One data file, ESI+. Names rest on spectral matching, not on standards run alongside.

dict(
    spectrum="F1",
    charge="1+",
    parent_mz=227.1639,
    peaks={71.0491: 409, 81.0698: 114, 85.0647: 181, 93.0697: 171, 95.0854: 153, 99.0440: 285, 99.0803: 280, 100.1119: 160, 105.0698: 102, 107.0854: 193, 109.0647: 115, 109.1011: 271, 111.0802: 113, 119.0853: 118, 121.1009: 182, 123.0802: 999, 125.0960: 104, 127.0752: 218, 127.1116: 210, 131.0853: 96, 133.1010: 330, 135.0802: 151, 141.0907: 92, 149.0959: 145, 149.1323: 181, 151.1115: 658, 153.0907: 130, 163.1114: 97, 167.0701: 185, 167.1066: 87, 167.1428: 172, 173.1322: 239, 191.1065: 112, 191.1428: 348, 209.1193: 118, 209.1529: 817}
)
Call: Likely formula C13H22O3 ([M+H]+, ion C13H23O3+). Retention time: 180 s.

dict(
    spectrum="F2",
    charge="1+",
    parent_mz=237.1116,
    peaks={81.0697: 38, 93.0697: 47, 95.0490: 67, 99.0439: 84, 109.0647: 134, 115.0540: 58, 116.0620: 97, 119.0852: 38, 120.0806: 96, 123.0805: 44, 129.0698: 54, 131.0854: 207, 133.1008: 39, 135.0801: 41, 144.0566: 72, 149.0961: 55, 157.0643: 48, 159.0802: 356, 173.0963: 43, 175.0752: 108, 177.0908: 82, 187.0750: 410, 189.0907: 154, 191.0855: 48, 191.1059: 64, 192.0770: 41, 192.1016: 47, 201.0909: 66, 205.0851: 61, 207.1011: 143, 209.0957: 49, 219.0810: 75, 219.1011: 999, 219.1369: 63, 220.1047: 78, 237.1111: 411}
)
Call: Likely formula C13H16O4 ([M+H]+, ion C13H17O4+). Retention time: 181 s.

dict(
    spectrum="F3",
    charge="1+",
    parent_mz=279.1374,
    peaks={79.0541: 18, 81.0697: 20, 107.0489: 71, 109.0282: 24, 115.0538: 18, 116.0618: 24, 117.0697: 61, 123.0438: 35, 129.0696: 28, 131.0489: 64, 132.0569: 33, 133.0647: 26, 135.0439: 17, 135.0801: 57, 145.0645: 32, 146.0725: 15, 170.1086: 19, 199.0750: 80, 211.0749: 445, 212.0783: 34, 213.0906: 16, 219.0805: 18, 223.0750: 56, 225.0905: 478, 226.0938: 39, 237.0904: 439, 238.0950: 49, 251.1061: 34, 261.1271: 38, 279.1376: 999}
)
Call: The ion is C19H19O2+. Retention time: 181 s.

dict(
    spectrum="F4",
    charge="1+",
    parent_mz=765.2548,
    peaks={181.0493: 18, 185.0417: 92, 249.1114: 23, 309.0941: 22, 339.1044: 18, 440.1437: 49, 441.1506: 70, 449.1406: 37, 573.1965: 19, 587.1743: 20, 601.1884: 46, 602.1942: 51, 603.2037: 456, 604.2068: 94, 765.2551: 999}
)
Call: Level 2: Eleutheroside E | C34H46O18 | [M+Na]+ | COc1cc(C2OCC3C(c4cc(OC)c(OC5OC(CO)C(O)C(O)C5O)c(OC)c4)OCC23)cc(OC)c1OC1OC(CO)C(O)C(O)C1O Regioisomers cannot be ruled out by MS2. Compound class: Lignan glycosides. Retention time: 182 s.

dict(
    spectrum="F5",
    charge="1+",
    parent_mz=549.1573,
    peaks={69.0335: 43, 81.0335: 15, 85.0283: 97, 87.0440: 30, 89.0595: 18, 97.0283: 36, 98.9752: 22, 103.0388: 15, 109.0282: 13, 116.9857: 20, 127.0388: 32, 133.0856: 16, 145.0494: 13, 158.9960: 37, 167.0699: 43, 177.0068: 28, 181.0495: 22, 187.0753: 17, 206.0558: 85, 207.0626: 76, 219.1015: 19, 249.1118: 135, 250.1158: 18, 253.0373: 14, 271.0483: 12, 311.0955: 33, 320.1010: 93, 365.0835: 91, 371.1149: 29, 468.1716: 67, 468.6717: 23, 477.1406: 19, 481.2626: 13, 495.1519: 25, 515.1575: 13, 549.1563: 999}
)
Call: Likely formula C24H30O13 ([M+Na]+, ion C24H30NaO13+). Likely class: Tannins. Retention time: 182 s.
Structure candidates for C24H30O13 [M+Na]+, most likely first: COc1cc(C(=O)OCC2OC(Oc3c(OC)cc(CO)cc3OC)C(O)C(O)C2O)cc(OC)c1O (in silico) 18% | none of these 82%

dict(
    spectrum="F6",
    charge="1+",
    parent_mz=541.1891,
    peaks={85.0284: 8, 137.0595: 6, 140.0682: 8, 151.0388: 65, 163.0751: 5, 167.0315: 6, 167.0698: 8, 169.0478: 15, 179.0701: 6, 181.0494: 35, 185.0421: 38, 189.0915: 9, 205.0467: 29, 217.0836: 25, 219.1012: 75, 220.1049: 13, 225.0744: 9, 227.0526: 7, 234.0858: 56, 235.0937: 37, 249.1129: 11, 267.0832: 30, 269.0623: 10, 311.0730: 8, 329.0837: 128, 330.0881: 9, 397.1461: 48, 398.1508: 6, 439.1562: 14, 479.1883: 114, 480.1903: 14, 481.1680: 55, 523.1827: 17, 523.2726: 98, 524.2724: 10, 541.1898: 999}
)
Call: Likely formula C23H34O13 ([M+Na]+, ion C23H34NaO13+). Likely class: Saccharolipids. Retention time: 183 s.

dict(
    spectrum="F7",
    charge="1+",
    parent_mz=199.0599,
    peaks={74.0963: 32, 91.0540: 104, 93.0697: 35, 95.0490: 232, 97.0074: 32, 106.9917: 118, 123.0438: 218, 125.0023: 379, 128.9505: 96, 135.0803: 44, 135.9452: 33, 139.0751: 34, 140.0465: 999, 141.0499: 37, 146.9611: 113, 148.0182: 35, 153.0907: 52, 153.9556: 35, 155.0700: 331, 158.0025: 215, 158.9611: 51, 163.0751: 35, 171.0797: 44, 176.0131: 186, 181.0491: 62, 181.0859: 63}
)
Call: Likely formula C9H10O5 ([M+H]+, ion C9H11O5+). Likely class: Benzene and substituted derivatives. Retention time: 183 s.
Structure candidates for C9H10O5 [M+H]+, most likely first: Syringic acid, COc1cc(C(=O)O)cc(OC)c1O 30% | 3-Hydroxy-4,5-dimethoxybenzoic acid, COc1cc(C(=O)O)cc(O)c1OC 24% | none of these 46%

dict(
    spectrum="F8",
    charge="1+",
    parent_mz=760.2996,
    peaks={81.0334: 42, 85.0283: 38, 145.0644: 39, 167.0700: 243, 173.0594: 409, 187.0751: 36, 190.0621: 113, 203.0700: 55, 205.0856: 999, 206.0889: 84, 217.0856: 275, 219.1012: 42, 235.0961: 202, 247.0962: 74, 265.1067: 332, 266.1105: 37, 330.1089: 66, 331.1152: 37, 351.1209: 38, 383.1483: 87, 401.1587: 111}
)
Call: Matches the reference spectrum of Eleutheroside E. Formula C34H46O18, ion [M+NH4]+, structure COc1cc(C2OCC3C(c4cc(OC)c(OC5OC(CO)C(O)C(O)C5O)c(OC)c4)OCC23)cc(OC)c1OC1OC(CO)C(O)C(O)C1O. Stereochemistry is not determined. Retention time: 183 s.

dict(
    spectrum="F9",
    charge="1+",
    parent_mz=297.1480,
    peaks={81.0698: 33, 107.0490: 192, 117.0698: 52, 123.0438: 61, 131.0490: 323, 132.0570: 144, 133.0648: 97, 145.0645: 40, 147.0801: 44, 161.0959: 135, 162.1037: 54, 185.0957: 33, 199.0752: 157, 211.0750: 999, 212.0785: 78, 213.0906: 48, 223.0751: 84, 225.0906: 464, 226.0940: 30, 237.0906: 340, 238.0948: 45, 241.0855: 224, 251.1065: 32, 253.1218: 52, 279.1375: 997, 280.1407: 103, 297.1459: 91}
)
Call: The ion is C19H21O3+. Retention time: 183 s.

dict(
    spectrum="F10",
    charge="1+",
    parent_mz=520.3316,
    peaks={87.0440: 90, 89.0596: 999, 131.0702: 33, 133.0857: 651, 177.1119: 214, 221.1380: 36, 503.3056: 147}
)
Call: [M+NH4]+ of undecaethylene glycol (C22H46O12); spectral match. OCCOCCOCCOCCOCCOCCOCCOCCOCCOCCOCCO. Compound class: Organic oxygen compounds / Organooxygen compounds. Retention time: 184 s.

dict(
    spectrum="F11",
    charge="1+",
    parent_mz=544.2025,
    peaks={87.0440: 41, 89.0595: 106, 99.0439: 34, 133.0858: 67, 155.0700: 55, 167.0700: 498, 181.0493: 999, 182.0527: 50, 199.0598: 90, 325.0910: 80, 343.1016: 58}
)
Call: Likely formula C24H30O13 ([M+NH4]+, ion C24H34NO13+). Likely class: Tannins. Retention time: 185 s.
Structure candidates for C24H30O13 [M+NH4]+, most likely first: COc1cc(C(=O)OCC2OC(Oc3c(OC)cc(CO)cc3OC)C(O)C(O)C2O)cc(OC)c1O (in silico) 18% | COc1cc(COC2OC(COC(=O)c3cc(OC)c(O)c(OC)c3)C(O)C(O)C2O)cc(OC)c1O (in silico) 3% | none of these 79%

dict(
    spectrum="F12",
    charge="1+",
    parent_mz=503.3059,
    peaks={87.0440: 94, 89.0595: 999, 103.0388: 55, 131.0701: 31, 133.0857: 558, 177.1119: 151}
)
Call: Neutral formula C22H46O12 ([M+H]+); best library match undecaethylene glycol, SMILES OCCOCCOCCOCCOCCOCCOCCOCCOCCOCCOCCO. Retention time: 186 s.

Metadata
Source given for the study: built environment
Acquired on: Q Exactive
Preparation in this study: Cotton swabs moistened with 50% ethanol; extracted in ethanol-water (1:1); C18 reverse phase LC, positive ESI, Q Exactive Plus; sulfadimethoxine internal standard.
Material: leather surface swab
Surface location: couch_Rarmrest
Method: C18 positive ESI Q Exactive Plus
Extract: 50% ethanol
Setting: research building
Title: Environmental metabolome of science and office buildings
Keywords: built environment
Accession: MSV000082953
